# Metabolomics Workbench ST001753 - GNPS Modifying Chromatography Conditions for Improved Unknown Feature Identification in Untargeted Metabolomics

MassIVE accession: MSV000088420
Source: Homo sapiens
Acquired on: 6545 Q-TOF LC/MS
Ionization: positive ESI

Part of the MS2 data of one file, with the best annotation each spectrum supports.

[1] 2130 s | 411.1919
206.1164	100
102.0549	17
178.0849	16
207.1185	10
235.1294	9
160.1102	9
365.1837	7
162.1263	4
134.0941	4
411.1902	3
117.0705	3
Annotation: [M+H]+ of C23H26N2O5: Quinaprilat, CC(NC(CCc1ccccc1)C(=O)O)C(=O)N1Cc2ccccc2CC1C(=O)O, or an isomer much like it. Likely class: Carboxylic acids and derivatives.
Ranked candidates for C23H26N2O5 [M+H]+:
Quinaprilat, CC(NC(CCc1ccccc1)C(=O)O)C(=O)N1Cc2ccccc2CC1C(=O)O: 0.96
none of these: 0.04
Peak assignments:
102.0549 C4H8NO2+
178.0849 C10H12NO2+
206.1164 C12H16NO2+
235.1294 C9H19N2O5+
365.1837 C22H25N2O3+
411.1902 precursor

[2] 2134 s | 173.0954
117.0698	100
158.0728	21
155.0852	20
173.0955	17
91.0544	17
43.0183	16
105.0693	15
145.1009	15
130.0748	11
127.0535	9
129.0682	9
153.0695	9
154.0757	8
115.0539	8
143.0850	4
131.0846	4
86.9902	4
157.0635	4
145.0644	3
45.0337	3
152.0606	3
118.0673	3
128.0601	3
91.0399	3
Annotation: Ion C12H13O+, likely [M+H]+ of C12H12O; structure open.
Peak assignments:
43.0183 C2H3O+
91.0544 C7H7+
105.0693 C8H9+
115.0539 C9H7+
117.0698 C9H9+
127.0535 C10H7+
143.0850 C11H11+
145.1009 C11H13+
155.0852 C12H11+
158.0728 C11H10O+•
173.0955 precursor

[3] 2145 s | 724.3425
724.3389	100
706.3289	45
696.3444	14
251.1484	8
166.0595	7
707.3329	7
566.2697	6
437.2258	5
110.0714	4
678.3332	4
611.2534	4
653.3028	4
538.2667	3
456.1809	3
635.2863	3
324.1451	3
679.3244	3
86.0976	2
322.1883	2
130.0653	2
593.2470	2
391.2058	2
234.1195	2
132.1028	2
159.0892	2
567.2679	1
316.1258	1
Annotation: Ion C34H46N9O9+, likely [M+H]+ of C34H45N9O9; structure open. Likely class: Carboxylic acids and derivatives.
Ranked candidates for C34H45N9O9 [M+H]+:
CCC(C)C1NC(=O)C(Cc2cnc[nH]2)NC(=O)C(Cc2c[nH]c3ccccc23)NC(=O)C(CCC(=O)O)NC(=O)C(CO)NC(=O)C(C)NC1=O (in silico): 0.06
CC(C)CC1NC(=O)C(C)NC(=O)C(CO)NC(=O)C(CCC(=O)O)NC(=O)C(Cc2c[nH]c3ccccc23)NC(=O)C(Cc2cnc[nH]2)NC1=O (in silico): 0.04
none of these: 0.90
Peak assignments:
110.0714 C5H8N3+
130.0653 C9H8N+
611.2534 C28H35N8O8+
653.3028 C31H41N8O8+
678.3332 C33H44N9O7+
696.3444 C33H46N9O8+
706.3289 C34H44N9O8+
724.3389 precursor

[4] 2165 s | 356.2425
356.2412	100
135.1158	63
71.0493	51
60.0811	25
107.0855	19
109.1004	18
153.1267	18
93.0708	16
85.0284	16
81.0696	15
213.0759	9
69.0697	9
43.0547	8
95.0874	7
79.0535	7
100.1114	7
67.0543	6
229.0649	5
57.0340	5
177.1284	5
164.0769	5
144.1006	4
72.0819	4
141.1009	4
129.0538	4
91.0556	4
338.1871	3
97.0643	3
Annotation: Ion C19H34NO5+, likely [M+H]+ of C19H33NO5; structure open.
Peak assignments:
43.0547 C3H7+
57.0340 C3H5O+
60.0811 C3H10N+
67.0543 C5H7+
69.0697 C5H9+
71.0493 C4H7O+
72.0819 C4H10N+
79.0535 C6H7+
81.0696 C6H9+
85.0284 C4H5O2+
93.0708 C7H9+
97.0643 C6H9O+
100.1114 C6H14N+
107.0855 C8H11+
109.1004 C8H13+
129.0538 C6H9O3+
135.1158 C10H15+
144.1006 C7H14NO2+
153.1267 C10H17O+
177.1284 C12H17O+
213.0759 C10H13O5+
356.2412 precursor

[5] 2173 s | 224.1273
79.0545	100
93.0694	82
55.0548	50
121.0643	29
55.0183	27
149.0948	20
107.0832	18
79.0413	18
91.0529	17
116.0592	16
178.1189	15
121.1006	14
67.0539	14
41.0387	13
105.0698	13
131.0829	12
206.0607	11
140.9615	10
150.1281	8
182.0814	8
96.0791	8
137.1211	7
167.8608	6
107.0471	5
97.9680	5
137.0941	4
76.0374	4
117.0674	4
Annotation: Ion formula C12H18NO3+; adduct and structure open. Likely class: Carboxylic acids and derivatives.
Peak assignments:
41.0387 C3H5+
55.0183 C3H3O+
55.0548 C4H7+
67.0539 C5H7+
79.0413 C5H5N+•
79.0545 C6H7+
91.0529 C7H7+
93.0694 C7H9+
105.0698 C8H9+
121.0643 C8H9O+
121.1006 C9H13+
149.0948 C10H13O+
150.1281 C10H16N+
182.0814 C9H12NO3+

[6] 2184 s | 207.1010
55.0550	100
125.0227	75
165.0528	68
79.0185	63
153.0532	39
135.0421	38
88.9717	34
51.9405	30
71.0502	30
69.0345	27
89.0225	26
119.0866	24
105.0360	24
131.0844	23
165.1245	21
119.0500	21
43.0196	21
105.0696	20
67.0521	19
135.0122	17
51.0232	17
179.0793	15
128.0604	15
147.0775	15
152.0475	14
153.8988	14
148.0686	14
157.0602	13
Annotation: Ion C12H15O3+, likely [M+H]+ of C12H14O3; structure open.
Peak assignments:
51.0232 C4H3+
55.0550 C4H7+
69.0345 C4H5O+
71.0502 C4H7O+
79.0185 C5H3O+
89.0225 C3H5O3+
105.0696 C8H9+
119.0500 C8H7O+
125.0227 C6H5O3+
131.0844 C10H11+
152.0475 C8H8O3+•
153.0532 C8H9O3+

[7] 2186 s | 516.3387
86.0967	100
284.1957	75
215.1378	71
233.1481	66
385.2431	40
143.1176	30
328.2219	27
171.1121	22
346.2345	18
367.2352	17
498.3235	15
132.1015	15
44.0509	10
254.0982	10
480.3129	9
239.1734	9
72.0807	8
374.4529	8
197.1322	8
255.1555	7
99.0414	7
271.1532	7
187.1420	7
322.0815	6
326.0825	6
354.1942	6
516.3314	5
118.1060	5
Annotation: Ion C24H46N5O7+, likely [M+H]+ of C24H45N5O7; structure open. Likely class: Carboxylic acids and derivatives.
Peak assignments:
72.0807 C4H10N+
86.0967 C5H12N+
132.1015 C6H14NO2+
143.1176 C7H15N2O+
171.1121 C8H15N2O2+
197.1322 C15H17+
215.1378 C10H19N2O3+
233.1481 C10H21N2O4+
254.0982 C7H16N3O7+
255.1555 C9H23N2O6+
284.1957 C14H26N3O3+
328.2219 C16H30N3O4+
385.2431 C18H33N4O5+
498.3235 C24H44N5O6+

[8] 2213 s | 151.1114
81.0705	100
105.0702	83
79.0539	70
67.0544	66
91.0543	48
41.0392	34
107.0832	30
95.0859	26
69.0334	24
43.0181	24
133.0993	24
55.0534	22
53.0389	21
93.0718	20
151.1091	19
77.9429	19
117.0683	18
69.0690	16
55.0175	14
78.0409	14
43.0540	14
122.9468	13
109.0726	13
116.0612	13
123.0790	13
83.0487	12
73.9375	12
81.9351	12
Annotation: Ion formula C10H15O+; adduct and structure open.
Peak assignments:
41.0392 C3H5+
43.0181 C2H3O+
43.0540 C3H7+
53.0389 C4H5+
55.0175 C3H3O+
55.0534 C4H7+
67.0544 C5H7+
69.0334 C4H5O+
69.0690 C5H9+
79.0539 C6H7+
81.0705 C6H9+
83.0487 C5H7O+
91.0543 C7H7+
95.0859 C7H11+
105.0702 C8H9+
123.0790 C8H11O+

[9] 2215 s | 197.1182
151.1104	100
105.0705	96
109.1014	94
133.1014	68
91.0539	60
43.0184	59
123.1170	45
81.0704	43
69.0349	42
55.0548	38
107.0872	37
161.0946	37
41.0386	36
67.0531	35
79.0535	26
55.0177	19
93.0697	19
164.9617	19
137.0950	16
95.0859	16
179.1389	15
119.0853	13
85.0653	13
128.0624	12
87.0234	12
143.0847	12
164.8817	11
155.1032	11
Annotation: Ion C11H17O3+, likely [M+H]+ of C11H16O3; structure open.
Ranked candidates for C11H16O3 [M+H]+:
Loliolide, CC1(C)CC(O)CC2(C)OC(=O)C=C12: 0.20
none of these: 0.80
Peak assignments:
41.0386 C3H5+
43.0184 C2H3O+
55.0177 C3H3O+
55.0548 C4H7+
67.0531 C5H7+
79.0535 C6H7+
81.0704 C6H9+
85.0653 C5H9O+
91.0539 C7H7+
93.0697 C7H9+
95.0859 C7H11+
105.0705 C8H9+
109.1014 C8H13+
119.0853 C9H11+
123.1170 C9H15+
128.0624 C10H8+•
133.1014 C10H13+
137.0950 C9H13O+
143.0847 C11H11+
151.1104 C10H15O+
161.0946 C11H13O+

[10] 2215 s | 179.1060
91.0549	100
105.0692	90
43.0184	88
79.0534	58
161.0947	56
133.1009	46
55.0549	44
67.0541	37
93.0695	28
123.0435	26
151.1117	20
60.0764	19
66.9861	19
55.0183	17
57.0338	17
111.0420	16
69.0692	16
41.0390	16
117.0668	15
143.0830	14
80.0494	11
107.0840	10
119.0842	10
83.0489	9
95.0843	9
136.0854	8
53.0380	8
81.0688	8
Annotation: Ion C11H15O2+, likely [M+H]+ of C11H14O2; structure open.
Peak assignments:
41.0390 C3H5+
43.0184 C2H3O+
53.0380 C4H5+
55.0183 C3H3O+
55.0549 C4H7+
57.0338 C3H5O+
67.0541 C5H7+
69.0692 C5H9+
79.0534 C6H7+
81.0688 C6H9+
83.0489 C5H7O+
91.0549 C7H7+
93.0695 C7H9+
95.0843 C7H11+
105.0692 C8H9+
119.0842 C9H11+
123.0435 C7H7O2+
133.1009 C10H13+
151.1117 C10H15O+
161.0947 C11H13O+

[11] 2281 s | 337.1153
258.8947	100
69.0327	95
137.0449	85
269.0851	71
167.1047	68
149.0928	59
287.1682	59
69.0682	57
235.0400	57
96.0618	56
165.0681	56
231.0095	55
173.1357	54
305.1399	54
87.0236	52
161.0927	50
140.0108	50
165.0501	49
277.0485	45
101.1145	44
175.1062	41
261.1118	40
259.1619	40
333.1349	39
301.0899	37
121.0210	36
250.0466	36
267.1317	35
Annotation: No annotation.

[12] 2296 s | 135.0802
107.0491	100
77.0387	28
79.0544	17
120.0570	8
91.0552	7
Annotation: Ion formula C9H11O+; adduct and structure open.
Peak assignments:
77.0387 C6H5+
79.0544 C6H7+
91.0552 C7H7+
107.0491 C7H7O+
